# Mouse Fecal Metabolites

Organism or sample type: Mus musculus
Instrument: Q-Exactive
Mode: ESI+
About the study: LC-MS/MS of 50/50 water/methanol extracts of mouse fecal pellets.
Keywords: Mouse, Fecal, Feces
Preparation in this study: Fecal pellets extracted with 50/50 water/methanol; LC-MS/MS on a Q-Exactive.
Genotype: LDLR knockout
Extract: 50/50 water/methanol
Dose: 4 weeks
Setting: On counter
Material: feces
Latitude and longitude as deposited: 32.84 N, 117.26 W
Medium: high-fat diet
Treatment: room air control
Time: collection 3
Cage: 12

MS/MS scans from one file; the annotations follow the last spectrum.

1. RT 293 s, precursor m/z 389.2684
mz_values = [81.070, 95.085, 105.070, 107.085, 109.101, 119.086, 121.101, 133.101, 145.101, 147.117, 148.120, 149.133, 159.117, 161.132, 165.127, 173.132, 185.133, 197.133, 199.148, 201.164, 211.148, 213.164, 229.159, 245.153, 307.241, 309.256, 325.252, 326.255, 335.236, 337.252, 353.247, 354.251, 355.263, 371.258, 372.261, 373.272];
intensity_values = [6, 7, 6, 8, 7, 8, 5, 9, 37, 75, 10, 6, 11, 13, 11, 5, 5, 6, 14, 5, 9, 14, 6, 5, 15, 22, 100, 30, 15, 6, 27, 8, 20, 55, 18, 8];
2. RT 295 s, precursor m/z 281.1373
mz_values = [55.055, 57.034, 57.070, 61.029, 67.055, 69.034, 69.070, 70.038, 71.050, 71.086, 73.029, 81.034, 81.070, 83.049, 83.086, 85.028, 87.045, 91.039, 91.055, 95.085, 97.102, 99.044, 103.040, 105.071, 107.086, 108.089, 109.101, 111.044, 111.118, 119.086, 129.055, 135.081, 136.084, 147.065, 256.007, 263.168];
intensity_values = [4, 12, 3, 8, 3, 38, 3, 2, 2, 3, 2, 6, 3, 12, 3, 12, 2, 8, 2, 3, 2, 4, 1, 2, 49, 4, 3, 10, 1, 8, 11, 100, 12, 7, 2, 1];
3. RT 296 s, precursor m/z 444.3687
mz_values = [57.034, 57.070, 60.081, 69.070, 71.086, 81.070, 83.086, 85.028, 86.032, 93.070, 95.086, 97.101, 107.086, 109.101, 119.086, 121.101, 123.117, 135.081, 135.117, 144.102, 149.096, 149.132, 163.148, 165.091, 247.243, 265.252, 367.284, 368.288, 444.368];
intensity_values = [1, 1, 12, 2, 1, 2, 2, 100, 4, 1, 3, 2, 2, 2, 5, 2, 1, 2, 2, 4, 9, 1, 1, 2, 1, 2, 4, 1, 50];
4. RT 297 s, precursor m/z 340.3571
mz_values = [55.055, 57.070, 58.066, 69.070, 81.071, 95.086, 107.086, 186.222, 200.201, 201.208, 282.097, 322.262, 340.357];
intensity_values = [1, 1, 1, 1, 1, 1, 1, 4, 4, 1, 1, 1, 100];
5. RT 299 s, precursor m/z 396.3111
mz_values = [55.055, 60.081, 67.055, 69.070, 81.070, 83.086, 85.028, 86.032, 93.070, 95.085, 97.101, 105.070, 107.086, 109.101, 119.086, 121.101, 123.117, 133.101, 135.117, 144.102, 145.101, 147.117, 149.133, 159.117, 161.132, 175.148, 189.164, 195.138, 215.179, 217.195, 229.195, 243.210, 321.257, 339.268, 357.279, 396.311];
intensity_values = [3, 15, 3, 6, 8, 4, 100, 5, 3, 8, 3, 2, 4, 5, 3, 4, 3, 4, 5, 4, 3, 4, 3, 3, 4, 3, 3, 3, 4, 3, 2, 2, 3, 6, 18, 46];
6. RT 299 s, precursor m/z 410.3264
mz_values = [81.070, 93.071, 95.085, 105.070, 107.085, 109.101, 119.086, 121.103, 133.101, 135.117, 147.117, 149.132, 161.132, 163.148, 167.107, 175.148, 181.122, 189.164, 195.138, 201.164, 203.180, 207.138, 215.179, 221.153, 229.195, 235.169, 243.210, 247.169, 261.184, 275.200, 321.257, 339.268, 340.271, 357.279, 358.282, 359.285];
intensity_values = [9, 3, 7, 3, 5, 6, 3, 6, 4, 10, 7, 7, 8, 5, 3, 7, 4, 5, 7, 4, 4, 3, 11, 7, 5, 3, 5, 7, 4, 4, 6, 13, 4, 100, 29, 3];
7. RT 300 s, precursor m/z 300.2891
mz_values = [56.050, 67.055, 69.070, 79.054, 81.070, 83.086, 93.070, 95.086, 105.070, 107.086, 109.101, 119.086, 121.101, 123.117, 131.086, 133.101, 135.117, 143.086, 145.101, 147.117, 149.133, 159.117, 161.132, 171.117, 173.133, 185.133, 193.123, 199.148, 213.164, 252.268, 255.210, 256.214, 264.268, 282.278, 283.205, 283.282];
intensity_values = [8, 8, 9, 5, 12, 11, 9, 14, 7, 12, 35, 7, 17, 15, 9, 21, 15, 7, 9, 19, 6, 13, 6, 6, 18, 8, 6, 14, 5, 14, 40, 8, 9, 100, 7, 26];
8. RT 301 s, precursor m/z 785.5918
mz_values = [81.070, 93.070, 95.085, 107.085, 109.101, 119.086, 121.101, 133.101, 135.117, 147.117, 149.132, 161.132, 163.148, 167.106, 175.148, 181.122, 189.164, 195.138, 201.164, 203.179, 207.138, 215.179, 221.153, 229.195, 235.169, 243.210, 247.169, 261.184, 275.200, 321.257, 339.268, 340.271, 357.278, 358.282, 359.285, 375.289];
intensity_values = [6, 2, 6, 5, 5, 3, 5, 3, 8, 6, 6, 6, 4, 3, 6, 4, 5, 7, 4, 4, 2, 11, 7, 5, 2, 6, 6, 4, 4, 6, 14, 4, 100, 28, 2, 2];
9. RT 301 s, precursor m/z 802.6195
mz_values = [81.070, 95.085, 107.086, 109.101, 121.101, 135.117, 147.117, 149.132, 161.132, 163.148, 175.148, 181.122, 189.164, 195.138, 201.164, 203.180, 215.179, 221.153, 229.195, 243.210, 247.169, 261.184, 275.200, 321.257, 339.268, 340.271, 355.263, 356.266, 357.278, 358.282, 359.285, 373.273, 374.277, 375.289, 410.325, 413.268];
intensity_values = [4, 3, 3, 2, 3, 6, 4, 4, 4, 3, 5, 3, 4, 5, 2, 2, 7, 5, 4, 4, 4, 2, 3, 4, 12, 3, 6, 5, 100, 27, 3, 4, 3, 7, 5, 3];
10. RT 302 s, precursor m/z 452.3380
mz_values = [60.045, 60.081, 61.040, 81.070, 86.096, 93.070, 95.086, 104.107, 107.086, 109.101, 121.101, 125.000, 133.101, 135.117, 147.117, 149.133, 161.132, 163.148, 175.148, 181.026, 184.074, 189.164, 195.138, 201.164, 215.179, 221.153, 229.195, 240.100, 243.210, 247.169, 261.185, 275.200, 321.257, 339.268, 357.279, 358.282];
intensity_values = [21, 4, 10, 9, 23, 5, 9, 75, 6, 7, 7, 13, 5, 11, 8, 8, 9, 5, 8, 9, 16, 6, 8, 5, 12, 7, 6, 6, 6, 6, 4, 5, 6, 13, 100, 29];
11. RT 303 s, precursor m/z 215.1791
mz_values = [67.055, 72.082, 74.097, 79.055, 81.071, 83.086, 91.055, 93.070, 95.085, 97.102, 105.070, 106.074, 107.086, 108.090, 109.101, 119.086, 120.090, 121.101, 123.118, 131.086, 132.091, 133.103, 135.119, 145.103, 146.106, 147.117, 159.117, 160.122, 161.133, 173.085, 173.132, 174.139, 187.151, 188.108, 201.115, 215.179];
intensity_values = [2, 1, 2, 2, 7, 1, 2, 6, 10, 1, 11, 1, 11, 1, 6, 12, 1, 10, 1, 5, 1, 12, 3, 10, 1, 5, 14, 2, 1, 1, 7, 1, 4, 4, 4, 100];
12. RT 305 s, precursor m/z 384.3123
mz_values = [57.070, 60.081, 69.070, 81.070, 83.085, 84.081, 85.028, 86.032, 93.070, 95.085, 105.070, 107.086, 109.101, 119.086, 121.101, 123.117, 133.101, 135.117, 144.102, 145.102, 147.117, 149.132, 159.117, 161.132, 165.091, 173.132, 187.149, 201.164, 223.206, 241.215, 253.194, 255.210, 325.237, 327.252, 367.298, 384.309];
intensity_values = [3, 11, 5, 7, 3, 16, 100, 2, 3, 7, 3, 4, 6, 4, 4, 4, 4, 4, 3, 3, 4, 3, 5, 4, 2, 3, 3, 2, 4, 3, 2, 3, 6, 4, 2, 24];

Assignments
1 (389.2684): Ion formula C24H37O4+; adduct and structure open. Likely class: Steroids and steroid derivatives.
Peak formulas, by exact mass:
81.070: C6H9+
95.085: C7H11+
105.070: C8H9+
107.085: C8H11+
109.101: C8H13+
119.086: C9H11+
121.101: C9H13+
133.101: C10H13+
145.101: C11H13+
147.117: C11H15+
149.133: C11H17+
159.117: C12H15+
161.132: C12H17+
165.127: C11H17O+
173.132: C13H17+
185.133: C14H17+
197.133: C15H17+ (C9H20O4 lost)
199.148: C15H19+ (C9H18O4 lost)
201.164: C15H21+ (C9H16O4 lost)
211.148: C16H19+ (C8H18O4 lost)
213.164: C16H21+ (C8H16O4 lost)
229.159: C16H21O+ (C8H16O3 lost)
245.153: C16H21O2+ (C8H16O2 lost)
307.241: C23H31+ (CH6O4 lost)
309.256: C23H33+ (CH4O4 lost)
325.252: C23H33O+ (CH2O2 + H2O lost)
335.236: C24H31O+ (3 H2O lost)
353.247: C24H33O2+ (2 H2O lost)
371.258: C24H35O3+ (H2O lost)
2 (281.1373): Ion formula C15H21O5+; adduct and structure open.
Structure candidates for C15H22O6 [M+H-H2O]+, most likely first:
Cc1ccc(C2OC(CO)C(O)C(C(O)CO)O2)cc1C, p=0.27
Cc1ccc(C2OCC(O)C(C(O)C(O)CO)O2)cc1C, p=0.09
Cc1ccc(C2OCC(O)C(C(O)C(O)CO)O2)c(C)c1, p=0.07
not listed, p=0.57
Peak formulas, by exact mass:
57.034: C3H5O+
61.029: C2H5O2+
69.034: C4H5O+
81.034: C5H5O+
83.049: C5H7O+ (C10H14O4 lost)
85.028: C4H5O2+ (C11H16O3 lost)
91.039: C3H7O3+ (C12H14O2 lost)
107.086: C8H11+ (C7H10O5 lost)
111.044: C6H7O2+ (C9H14O3 lost)
119.086: C9H11+ (C6H10O5 lost)
129.055: C6H9O3+ (C9H12O2 lost)
135.081: C9H11O+ (C6H10O4 lost)
147.065: C6H11O4+ (C9H10O lost)
3 (444.3687): [M+H]+ of CAR 18:0;O, C25H49NO5 (rule-based lipid annotation).
Peak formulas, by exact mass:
60.081: C3H10N+
85.028: C4H5O2+
119.086: C9H11+
149.096: C10H13O+
444.368: C25H50NO5+ (precursor)
4 (340.3571): Ion formula C22H46NO+; adduct and structure open.
Structure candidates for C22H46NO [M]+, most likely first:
CCCCCCCCCC[N+](C)(C)CCCCCCCCC(C)=O (in silico), p=0.12
not listed, p=0.88
Peak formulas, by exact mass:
55.055: C4H7+
57.070: C4H9+
58.066: C3H8N+
69.070: C5H9+
81.071: C6H9+
95.086: C7H11+
107.086: C8H11+
186.222: C12H28N+ (C10H18O lost)
200.201: C12H26NO+ (C10H20 lost)
340.357: C22H46NO+ (precursor)
5 (396.3111): Ion formula C23H42NO4+; adduct and structure open. Likely class: Fatty Acyls.
Peak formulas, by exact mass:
60.081: C3H10N+
69.070: C5H9+
81.070: C6H9+
83.086: C6H11+
85.028: C4H5O2+
95.085: C7H11+
109.101: C8H13+
133.101: C10H13+
135.117: C10H15+
147.117: C11H15+
161.132: C12H17+
215.179: C16H23+ (C7H19NO4 lost)
396.311: C23H42NO4+ (precursor)
6 (410.3264): Putatively Deoxycholic acid (C24H40O4, [M+NH4]+): C12(C)C(O)CC3C(CCC4CC(O)CCC43C)C1CCC2C(C)CCC(=O)O Ambiguous: ChenoDeoxyCholic acid (CC(CCC(=O)O)C1CCC2C3C(O)CC4CC(O)CCC4(C)C3CCC12C) fits too. Class: Lipids and lipid-like molecules / Steroids and steroid derivatives.
Peak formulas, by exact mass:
81.070: C6H9+
93.071: C7H9+
95.085: C7H11+
105.070: C8H9+
107.085: C8H11+
109.101: C8H13+
119.086: C9H11+
133.101: C10H13+
135.117: C10H15+
147.117: C11H15+
149.132: C11H17+
161.132: C12H17+
163.148: C12H19+
175.148: C13H19+
181.122: C11H17O2+
189.164: C14H21+
195.138: C12H19O2+
201.164: C15H21+
215.179: C16H23+ (C8H21NO4 lost)
221.153: C14H21O2+ (C10H23NO2 lost)
321.257: C24H33+ (H11NO4 lost)
339.268: C24H35O+ (H9NO3 lost)
357.279: C24H37O2+ (2 H2O + NH3 lost)
7 (300.2891): C18H38NO2+; most likely C18H37NO2 as [M+H]+. No structure assigned.
Peak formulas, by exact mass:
56.050: C3H6N+
67.055: C5H7+
69.070: C5H9+
79.054: C6H7+
81.070: C6H9+
83.086: C6H11+
93.070: C7H9+
95.086: C7H11+
105.070: C8H9+ (C10H29NO2 lost)
107.086: C8H11+ (C10H27NO2 lost)
109.101: C8H13+ (C10H25NO2 lost)
119.086: C9H11+ (C9H27NO2 lost)
121.101: C9H13+ (C9H25NO2 lost)
123.117: C9H15+ (C9H23NO2 lost)
133.101: C10H13+ (C8H25NO2 lost)
135.117: C10H15+ (C8H23NO2 lost)
147.117: C11H15+ (C7H23NO2 lost)
149.133: C11H17+ (C7H21NO2 lost)
161.132: C12H17+ (C6H21NO2 lost)
252.268: C17H34N+ (CH4O2 lost)
264.268: C18H34N+ (2 H2O lost)
282.278: C18H36NO+ (H2O lost)
8 (785.5918): Ion formula C48H81O8+; adduct and structure open. Likely class: Steroids and steroid derivatives.
Structure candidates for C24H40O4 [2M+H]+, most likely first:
Deoxycholic acid, CC(CCC(=O)O)C1CCC2C3CCC4CC(O)CCC4(C)C3CC(O)C12C, p=0.30
ChenoDeoxyCholic acid, CC(CCC(=O)O)C1CCC2C3C(O)CC4CC(O)CCC4(C)C3CCC12C, p=0.13
Hyodeoxycholic acid, CC(CCC(=O)O)C1CCC2C3CC(O)C4CC(O)CCC4(C)C3CCC12C, p=0.05
CC(CCC(=O)O)C1CCC2C3CCC4CC(O)CCC4(C)C3C(O)CC12C, p=0.04
1beta,3alpha-Dihydroxy-5beta-cholan-24-oic Acid, CC(CCC(=O)O)C1CCC2C3CCC4CC(O)CC(O)C4(C)C3CCC12C, p=0.03
not listed, p=0.45
Peak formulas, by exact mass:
81.070: C6H9+
95.085: C7H11+
107.085: C8H11+
109.101: C8H13+
121.101: C9H13+
135.117: C10H15+
147.117: C11H15+
149.132: C11H17+
161.132: C12H17+
163.148: C12H19+
175.148: C13H19+
189.164: C14H21+
195.138: C12H19O2+
215.179: C16H23+
221.153: C14H21O2+
229.195: C17H25+
243.210: C18H27+
247.169: C16H23O2+
261.184: C17H25O2+
275.200: C18H27O2+
321.257: C24H33+
339.268: C24H35O+
357.278: C24H37O2+
9 (802.6195): Ion formula C48H84NO8+; adduct and structure open. Another ion of the same compound would help confirm this.
Peak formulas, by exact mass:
135.117: C10H15+
161.132: C12H17+
175.148: C13H19+
195.138: C12H19O2+
215.179: C16H23+
221.153: C14H21O2+
321.257: C24H33+
339.268: C24H35O+
355.263: C24H35O2+
357.278: C24H37O2+
375.289: C24H39O3+
410.325: C24H44NO4+
10 (452.3380): Ion formula C26H46NO5+; adduct and structure open. Likely class: Steroids and steroid derivatives.
Peak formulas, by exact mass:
81.070: C6H9+
93.070: C7H9+
95.086: C7H11+
107.086: C8H11+
109.101: C8H13+
121.101: C9H13+
133.101: C10H13+
135.117: C10H15+
147.117: C11H15+
149.133: C11H17+
161.132: C12H17+
163.148: C12H19+
175.148: C13H19+
184.074: C9H12O4+•
189.164: C14H21+
195.138: C12H19O2+
201.164: C15H21+
215.179: C16H23+
221.153: C14H21O2+
229.195: C17H25+
243.210: C18H27+
247.169: C16H23O2+
261.185: C17H25O2+ (C9H21NO3 lost)
275.200: C18H27O2+ (C8H19NO3 lost)
321.257: C24H33+ (C2H13NO5 lost)
339.268: C24H35O+ (C2H11NO4 lost)
357.279: C24H37O2+ (C2H9NO3 lost)
11 (215.1791): Ion formula C16H23+; adduct and structure open.
Peak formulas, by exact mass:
67.055: C5H7+ (C11H16 lost)
79.055: C6H7+ (C10H16 lost)
81.071: C6H9+ (C10H14 lost)
83.086: C6H11+ (C10H12 lost)
91.055: C7H7+ (C9H16 lost)
93.070: C7H9+ (C9H14 lost)
95.085: C7H11+ (C9H12 lost)
97.102: C7H13+ (C9H10 lost)
105.070: C8H9+ (C8H14 lost)
107.086: C8H11+ (C8H12 lost)
109.101: C8H13+ (C8H10 lost)
119.086: C9H11+ (C7H12 lost)
121.101: C9H13+ (C7H10 lost)
123.118: C9H15+ (C7H8 lost)
131.086: C10H11+ (C6H12 lost)
147.117: C11H15+ (C5H8 lost)
159.117: C12H15+ (C4H8 lost)
161.133: C12H17+ (C4H6 lost)
173.132: C13H17+ (C3H6 lost)
215.179: C16H23+ (precursor)
12 (384.3123): Lipid: CAR 15:1 (C22H41NO4, [M+H]+). The chain is known only by its carbons and double bonds.
Peak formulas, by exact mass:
60.081: C3H10N+
69.070: C5H9+
81.070: C6H9+
84.081: C5H10N+
85.028: C4H5O2+
95.085: C7H11+
107.086: C8H11+
109.101: C8H13+
121.101: C9H13+
123.117: C9H15+
135.117: C10H15+
147.117: C11H15+
159.117: C12H15+
325.237: C19H33O4+ (C3H9N lost)
384.309: C22H42NO4+ (precursor)
